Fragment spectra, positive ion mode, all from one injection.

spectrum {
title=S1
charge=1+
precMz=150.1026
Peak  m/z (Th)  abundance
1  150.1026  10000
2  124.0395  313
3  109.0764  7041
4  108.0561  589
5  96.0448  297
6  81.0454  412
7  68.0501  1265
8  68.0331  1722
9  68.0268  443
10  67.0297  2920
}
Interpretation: Ion formula C8H12N3+; adduct and structure open. Confidence 0.99. Eluted at 14.7 min.
Fragment ions: 67.0297 C3H3N2+ (C5H9N lost) | 68.0501 C4H6N+ (C4H6N2 lost) | 81.0454 C4H5N2+ (C4H7N lost) | 108.0561 C5H6N3+ (C3H6 lost) | 109.0764 C6H9N2+ (C2H3N lost) | 150.1026 C8H12N3+ (precursor)

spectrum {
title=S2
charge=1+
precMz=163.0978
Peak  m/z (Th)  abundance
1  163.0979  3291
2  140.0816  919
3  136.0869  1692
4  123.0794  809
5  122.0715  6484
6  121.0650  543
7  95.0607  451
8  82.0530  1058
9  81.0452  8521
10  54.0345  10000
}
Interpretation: Ion formula C8H11N4+; adduct and structure open. Confidence 1.00. Eluted at 14.1 min.
Fragment ions: 54.0345 C3H4N+ | 81.0452 C4H5N2+ (C4H6N2 lost) | 95.0607 C5H7N2+ (C3H4N2 lost) | 122.0715 C6H8N3+ (C2H3N lost) | 136.0869 C7H10N3+ (HCN lost) | 163.0979 C8H11N4+ (precursor)

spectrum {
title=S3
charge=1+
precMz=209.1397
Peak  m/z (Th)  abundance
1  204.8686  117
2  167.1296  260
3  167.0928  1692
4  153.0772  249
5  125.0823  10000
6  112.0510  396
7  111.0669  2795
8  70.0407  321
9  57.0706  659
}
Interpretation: Ion formula probably C10H17N4O+. Confidence 0.64. Eluted at 14.7 min.
Fragment ions: 57.0706 C4H9+ | 111.0669 C4H7N4+ (C6H10O lost) | 125.0823 C5H9N4+ (C5H8O lost) | 167.0928 C7H11N4O+ (C3H6 lost)

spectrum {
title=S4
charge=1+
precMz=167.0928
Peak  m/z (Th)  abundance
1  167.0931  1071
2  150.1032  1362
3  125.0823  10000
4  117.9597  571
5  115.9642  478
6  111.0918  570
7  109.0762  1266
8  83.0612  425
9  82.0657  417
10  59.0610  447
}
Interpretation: Ion C7H11N4O+, likely [M+H]+ of C7H10N4O; structure open. Class: Organonitrogen compounds. Confidence 0.91. Eluted at 14.5 min.
Fragment ions: 59.0610 C2H7N2+ | 82.0657 C5H8N+ (C2H3N3O lost) | 83.0612 C4H7N2+ (C3H4N2O lost) | 109.0762 C6H9N2+ (CH2N2O lost) | 111.0918 C6H11N2+ (CN2O lost) | 125.0823 C5H9N4+ (C2H2O lost) | 167.0931 C7H11N4O+ (precursor)
Structure candidates for C7H10N4O [M+H]+, most likely first: 0.06 CC(=O)Nc1nc(C)nc(C)n1 (in silico) | 0.05 CC(=O)Nc1nnc(C)c(C)n1 (in silico) | 0.04 N-[6-(methylamino)pyrimidin-4-yl]acetamide, CNc1cc(NC(C)=O)ncn1 | 0.85 none of these

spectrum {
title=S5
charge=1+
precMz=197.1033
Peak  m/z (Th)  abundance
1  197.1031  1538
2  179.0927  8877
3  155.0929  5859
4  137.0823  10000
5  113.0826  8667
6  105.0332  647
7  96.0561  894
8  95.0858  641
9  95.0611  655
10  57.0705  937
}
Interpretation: Ion C8H13N4O2+, likely [M+H]+ of C8H12N4O2; structure open. Confidence 0.98. Eluted at 14.6 min.
Fragment ions: 57.0705 C4H9+ | 95.0611 C5H7N2+ | 96.0561 C4H6N3+ | 113.0826 C4H9N4+ (C4H4O2 lost) | 137.0823 C6H9N4+ (C2H4O2 lost) | 155.0929 C6H11N4O+ (C2H2O lost) | 179.0927 C8H11N4O+ (H2O lost) | 197.1031 C8H13N4O2+ (precursor)

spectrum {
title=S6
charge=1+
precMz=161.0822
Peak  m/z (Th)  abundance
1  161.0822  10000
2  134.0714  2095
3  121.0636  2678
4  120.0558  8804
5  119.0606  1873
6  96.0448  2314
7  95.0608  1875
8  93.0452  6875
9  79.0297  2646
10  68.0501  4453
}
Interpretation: Ion formula C8H9N4+; adduct and structure open. Confidence 1.00. Eluted at 14.2 min.
Fragment ions: 68.0501 C4H6N+ (C4H3N3 lost) | 79.0297 C4H3N2+ (C4H6N2 lost) | 93.0452 C5H5N2+ (C3H4N2 lost) | 95.0608 C5H7N2+ (C3H2N2 lost) | 119.0606 C7H7N2+ (CH2N2 lost) | 120.0558 C6H6N3+ (C2H3N lost) | 121.0636 C6H7N3+• | 134.0714 C7H8N3+ (HCN lost) | 161.0822 C8H9N4+ (precursor)

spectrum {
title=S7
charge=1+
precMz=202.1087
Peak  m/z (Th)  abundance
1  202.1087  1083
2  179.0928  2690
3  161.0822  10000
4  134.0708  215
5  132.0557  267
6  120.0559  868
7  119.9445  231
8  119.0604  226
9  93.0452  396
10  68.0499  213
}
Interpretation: Ion formula C10H12N5+; adduct and structure open. Confidence 0.99. Eluted at 14.7 min.
Fragment ions: 120.0559 C6H6N3+ (C4H6N2 lost) | 161.0822 C8H9N4+ (C2H3N lost) | 202.1087 C10H12N5+ (precursor)

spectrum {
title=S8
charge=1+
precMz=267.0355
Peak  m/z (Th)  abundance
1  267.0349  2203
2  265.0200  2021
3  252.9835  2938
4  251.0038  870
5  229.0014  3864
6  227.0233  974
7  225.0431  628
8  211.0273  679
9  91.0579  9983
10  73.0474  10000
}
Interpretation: Unknown. Eluted at 14.3 min.

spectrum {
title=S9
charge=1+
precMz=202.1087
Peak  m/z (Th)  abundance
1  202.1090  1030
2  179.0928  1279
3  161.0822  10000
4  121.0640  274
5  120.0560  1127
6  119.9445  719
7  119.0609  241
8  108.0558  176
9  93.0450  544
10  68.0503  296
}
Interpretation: Ion formula C10H12N5+; adduct and structure open. Confidence 0.99. Eluted at 14.2 min.
Fragment ions: 93.0450 C5H5N2+ | 120.0560 C6H6N3+ (C4H6N2 lost) | 161.0822 C8H9N4+ (C2H3N lost) | 202.1090 C10H12N5+ (precursor)

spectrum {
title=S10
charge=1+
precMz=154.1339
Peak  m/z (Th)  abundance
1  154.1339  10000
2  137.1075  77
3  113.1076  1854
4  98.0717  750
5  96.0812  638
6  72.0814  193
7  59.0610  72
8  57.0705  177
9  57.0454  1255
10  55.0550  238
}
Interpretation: Ion formula C8H16N3+; adduct and structure open. Confidence 1.00. Eluted at 15.4 min.
Fragment ions: 55.0550 C4H7+ (C4H9N3 lost) | 57.0454 C2H5N2+ (C6H11N lost) | 57.0705 C4H9+ (C4H7N3 lost) | 72.0814 C4H10N+ (C4H6N2 lost) | 96.0812 C6H10N+ (C2H6N2 lost) | 98.0717 C4H8N3+ (C4H8 lost) | 113.1076 C6H13N2+ (C2H3N lost) | 137.1075 C8H13N2+ (NH3 lost) | 154.1339 C8H16N3+ (precursor)

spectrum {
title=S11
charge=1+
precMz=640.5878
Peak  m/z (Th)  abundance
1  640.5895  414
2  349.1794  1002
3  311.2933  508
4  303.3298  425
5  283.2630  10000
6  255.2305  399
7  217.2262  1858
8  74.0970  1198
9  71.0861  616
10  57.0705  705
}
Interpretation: Ion formula C39H78NO5+; adduct and structure open. Confidence 0.90. Eluted at 12.7 min.
Fragment ions: 57.0705 C4H9+ | 71.0861 C5H11+ | 283.2630 C18H35O2+ | 640.5895 C39H78NO5+ (precursor)

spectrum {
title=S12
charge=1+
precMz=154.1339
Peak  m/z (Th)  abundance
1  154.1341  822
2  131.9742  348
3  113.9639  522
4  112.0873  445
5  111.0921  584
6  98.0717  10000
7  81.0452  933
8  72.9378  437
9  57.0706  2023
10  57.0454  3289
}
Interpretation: Ion C8H16N3+, likely [M+H]+ of C8H15N3; structure open. Confidence 0.93. Eluted at 14.1 min.
Fragment ions: 57.0454 C2H5N2+ (C6H11N lost) | 57.0706 C4H9+ (C4H7N3 lost) | 81.0452 C4H5N2+ (C4H11N lost) | 98.0717 C4H8N3+ (C4H8 lost) | 111.0921 C6H11N2+ (C2H5N lost) | 112.0873 C5H10N3+ (C3H6 lost) | 154.1341 C8H16N3+ (precursor)

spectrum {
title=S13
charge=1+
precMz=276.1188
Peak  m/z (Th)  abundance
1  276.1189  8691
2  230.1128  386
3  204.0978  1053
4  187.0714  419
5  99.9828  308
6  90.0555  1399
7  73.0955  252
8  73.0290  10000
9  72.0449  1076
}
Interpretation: Ion formula C10H18N3O6+; adduct and structure open. Confidence 0.96. Eluted at 13.9 min.
Fragment ions: 72.0449 C3H6NO+ | 73.0290 C3H5O2+ | 90.0555 C3H8NO2+ | 187.0714 C7H11N2O4+ (C3H7NO2 lost) | 204.0978 C7H14N3O4+ (C3H4O2 lost) | 276.1189 C10H18N3O6+ (precursor)

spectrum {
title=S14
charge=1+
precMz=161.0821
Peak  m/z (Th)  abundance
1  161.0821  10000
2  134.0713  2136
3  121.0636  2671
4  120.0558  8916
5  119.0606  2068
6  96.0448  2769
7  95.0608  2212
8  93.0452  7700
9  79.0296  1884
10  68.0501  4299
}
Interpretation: Ion formula C8H9N4+; adduct and structure open. Confidence 1.00. Eluted at 15.0 min.
Fragment ions: 68.0501 C4H6N+ (C4H3N3 lost) | 79.0296 C4H3N2+ (C4H6N2 lost) | 93.0452 C5H5N2+ (C3H4N2 lost) | 95.0608 C5H7N2+ (C3H2N2 lost) | 119.0606 C7H7N2+ (CH2N2 lost) | 120.0558 C6H6N3+ (C2H3N lost) | 121.0636 C6H7N3+• | 134.0713 C7H8N3+ (HCN lost) | 161.0821 C8H9N4+ (precursor)

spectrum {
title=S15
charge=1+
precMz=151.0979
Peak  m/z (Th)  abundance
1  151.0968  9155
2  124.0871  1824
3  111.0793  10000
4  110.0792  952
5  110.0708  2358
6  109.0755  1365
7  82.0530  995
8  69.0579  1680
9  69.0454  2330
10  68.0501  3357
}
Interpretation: Ion formula C7H11N4+; adduct and structure open. Confidence 0.99. Eluted at 14.1 min.
Fragment ions: 68.0501 C4H6N+ (C3H5N3 lost) | 69.0454 C3H5N2+ (C4H6N2 lost) | 109.0755 C6H9N2+ (CH2N2 lost) | 110.0708 C5H8N3+ (C2H3N lost) | 124.0871 C6H10N3+ (HCN lost) | 151.0968 C7H11N4+ (precursor)

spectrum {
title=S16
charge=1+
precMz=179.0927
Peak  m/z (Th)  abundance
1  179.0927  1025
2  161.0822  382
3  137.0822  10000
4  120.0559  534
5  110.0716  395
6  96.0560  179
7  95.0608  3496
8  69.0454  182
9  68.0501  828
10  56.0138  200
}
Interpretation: Ion formula C8H11N4O+; adduct and structure open. Confidence 1.00. Eluted at 14.7 min.
Fragment ions: 68.0501 C4H6N+ | 95.0608 C5H7N2+ (C3H4N2O lost) | 120.0559 C6H6N3+ (C2H5NO lost) | 137.0822 C6H9N4+ (C2H2O lost) | 179.0927 C8H11N4O+ (precursor)

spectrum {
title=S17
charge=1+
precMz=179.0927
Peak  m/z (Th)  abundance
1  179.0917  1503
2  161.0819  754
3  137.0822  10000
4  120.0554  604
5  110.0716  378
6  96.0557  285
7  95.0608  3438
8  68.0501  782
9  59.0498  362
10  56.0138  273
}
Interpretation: Ion formula C8H11N4O+; adduct and structure open. Confidence 1.00. Eluted at 15.3 min.
Fragment ions: 68.0501 C4H6N+ | 95.0608 C5H7N2+ (C3H4N2O lost) | 120.0554 C6H6N3+ (C2H5NO lost) | 137.0822 C6H9N4+ (C2H2O lost) | 161.0819 C8H9N4+ (H2O lost) | 179.0917 C8H11N4O+ (precursor)

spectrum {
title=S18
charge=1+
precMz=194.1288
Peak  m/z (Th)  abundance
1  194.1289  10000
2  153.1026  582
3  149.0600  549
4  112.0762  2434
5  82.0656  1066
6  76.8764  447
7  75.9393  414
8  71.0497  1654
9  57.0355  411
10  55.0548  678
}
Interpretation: Ion formula C10H16N3O+; adduct and structure open. Confidence 0.99. Eluted at 14.8 min.
Fragment ions: 55.0548 C4H7+ | 71.0497 C4H7O+ | 82.0656 C5H8N+ | 112.0762 C6H10NO+ (C4H6N2 lost) | 153.1026 C8H13N2O+ (C2H3N lost) | 194.1289 C10H16N3O+ (precursor)

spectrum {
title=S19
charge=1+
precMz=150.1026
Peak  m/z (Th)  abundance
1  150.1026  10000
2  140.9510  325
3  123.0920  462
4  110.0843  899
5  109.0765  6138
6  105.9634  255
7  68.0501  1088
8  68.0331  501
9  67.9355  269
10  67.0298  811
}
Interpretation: Ion formula C8H12N3+; adduct and structure open. Confidence 0.99. Eluted at 14.2 min.
Fragment ions: 67.0298 C3H3N2+ (C5H9N lost) | 68.0501 C4H6N+ (C4H6N2 lost) | 109.0765 C6H9N2+ (C2H3N lost) | 123.0920 C7H11N2+ (HCN lost) | 150.1026 C8H12N3+ (precursor)

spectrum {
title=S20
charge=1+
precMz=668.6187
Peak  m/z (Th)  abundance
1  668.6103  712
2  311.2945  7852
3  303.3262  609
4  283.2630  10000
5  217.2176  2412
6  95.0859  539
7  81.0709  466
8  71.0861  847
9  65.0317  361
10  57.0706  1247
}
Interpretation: Ion formula probably C41H82NO5+. Eluted at 13.2 min.
Fragment ions: 57.0706 C4H9+ | 71.0861 C5H11+ | 81.0709 C6H9+ | 95.0859 C7H11+ | 217.2176 C13H29O2+ | 283.2630 C18H35O2+ | 311.2945 C20H39O2+

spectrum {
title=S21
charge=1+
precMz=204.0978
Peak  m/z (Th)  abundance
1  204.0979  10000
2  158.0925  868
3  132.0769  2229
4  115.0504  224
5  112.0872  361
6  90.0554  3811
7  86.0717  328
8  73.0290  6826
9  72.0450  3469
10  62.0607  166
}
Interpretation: Ion formula probably C7H14N3O4+. Confidence 0.82. Eluted at 13.9 min.
Fragment ions: 72.0450 C3H6NO+ | 73.0290 C3H5O2+ | 86.0717 C3H8N3+ | 90.0554 C3H8NO2+ | 112.0872 C5H10N3+ (C2H4O4 lost) | 132.0769 C4H10N3O2+ (C3H4O2 lost) | 158.0925 C6H12N3O2+ (CH2O2 lost) | 204.0979 C7H14N3O4+ (precursor)

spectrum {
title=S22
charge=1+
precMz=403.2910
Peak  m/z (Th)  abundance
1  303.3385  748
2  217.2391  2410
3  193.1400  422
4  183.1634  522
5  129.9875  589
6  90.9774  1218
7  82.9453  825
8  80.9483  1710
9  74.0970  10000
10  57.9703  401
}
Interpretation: Unknown. Eluted at 12.7 min.

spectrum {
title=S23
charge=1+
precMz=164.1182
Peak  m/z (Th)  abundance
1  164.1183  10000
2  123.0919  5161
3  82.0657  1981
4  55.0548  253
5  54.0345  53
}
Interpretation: Ion formula C9H14N3+; adduct and structure open. Confidence 1.00. Eluted at 15.5 min.
Fragment ions: 55.0548 C4H7+ | 82.0657 C5H8N+ (C4H6N2 lost) | 123.0919 C7H11N2+ (C2H3N lost) | 164.1183 C9H14N3+ (precursor)

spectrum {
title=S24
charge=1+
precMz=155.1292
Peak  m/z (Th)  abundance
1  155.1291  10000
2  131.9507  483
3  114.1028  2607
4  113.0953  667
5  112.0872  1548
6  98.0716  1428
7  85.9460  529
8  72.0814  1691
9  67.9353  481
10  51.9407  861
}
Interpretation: Ion formula C7H15N4+; adduct and structure open. Confidence 0.99. Eluted at 14.4 min.
Fragment ions: 72.0814 C4H10N+ (C3H5N3 lost) | 98.0716 C4H8N3+ (C3H7N lost) | 112.0872 C5H10N3+ (C2H5N lost) | 114.1028 C5H12N3+ (C2H3N lost) | 155.1291 C7H15N4+ (precursor)

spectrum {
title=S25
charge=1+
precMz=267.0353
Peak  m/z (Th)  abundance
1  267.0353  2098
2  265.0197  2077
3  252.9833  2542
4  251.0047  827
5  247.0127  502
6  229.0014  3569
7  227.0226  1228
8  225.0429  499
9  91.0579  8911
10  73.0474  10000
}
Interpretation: Unassigned. Eluted at 14.7 min.

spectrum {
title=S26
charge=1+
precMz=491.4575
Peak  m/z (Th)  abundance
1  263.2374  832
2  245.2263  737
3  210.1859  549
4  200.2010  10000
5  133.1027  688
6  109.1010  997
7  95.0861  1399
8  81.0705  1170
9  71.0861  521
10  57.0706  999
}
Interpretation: Precursor ion composition C31H59N2O2+; no structure assigned. Eluted at 12.4 min.
Fragment ions: 57.0706 C4H9+ | 71.0861 C5H11+ | 81.0705 C6H9+ | 95.0861 C7H11+ | 109.1010 C8H13+ | 200.2010 C12H26NO+ | 210.1859 C13H24NO+ | 245.2263 C18H29+ | 263.2374 C18H31O+

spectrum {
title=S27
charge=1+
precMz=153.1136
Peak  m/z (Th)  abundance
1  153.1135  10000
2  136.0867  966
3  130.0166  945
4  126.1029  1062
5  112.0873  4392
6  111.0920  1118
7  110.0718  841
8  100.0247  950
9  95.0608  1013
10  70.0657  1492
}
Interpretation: Ion formula C7H13N4+; adduct and structure open. Confidence 0.99. Eluted at 14.4 min.
Fragment ions: 70.0657 C4H8N+ (C3H5N3 lost) | 95.0608 C5H7N2+ (C2H6N2 lost) | 110.0718 C5H8N3+ (C2H5N lost) | 111.0920 C6H11N2+ (CH2N2 lost) | 112.0873 C5H10N3+ (C2H3N lost) | 126.1029 C6H12N3+ (HCN lost) | 136.0867 C7H10N3+ (NH3 lost) | 153.1135 C7H13N4+ (precursor)

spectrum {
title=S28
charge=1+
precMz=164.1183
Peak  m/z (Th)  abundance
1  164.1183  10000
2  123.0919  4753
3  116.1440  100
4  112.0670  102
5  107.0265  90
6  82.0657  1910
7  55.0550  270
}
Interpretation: Ion formula C9H14N3+; adduct and structure open. Confidence 1.00. Eluted at 15.9 min.
Fragment ions: 55.0550 C4H7+ | 82.0657 C5H8N+ (C4H6N2 lost) | 123.0919 C7H11N2+ (C2H3N lost) | 164.1183 C9H14N3+ (precursor)

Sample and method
Source given for the study: environmental samples
Mass spectrometer: Q Exactive HF
Preparation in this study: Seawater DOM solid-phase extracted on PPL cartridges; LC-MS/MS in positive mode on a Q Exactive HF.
Sample: extract: PPL solid-phase extraction; material: seawater dissolved organic matter; setting: incubation experiment E3; method: LC-MS/MS positive mode, Q Exactive HF
Dataset: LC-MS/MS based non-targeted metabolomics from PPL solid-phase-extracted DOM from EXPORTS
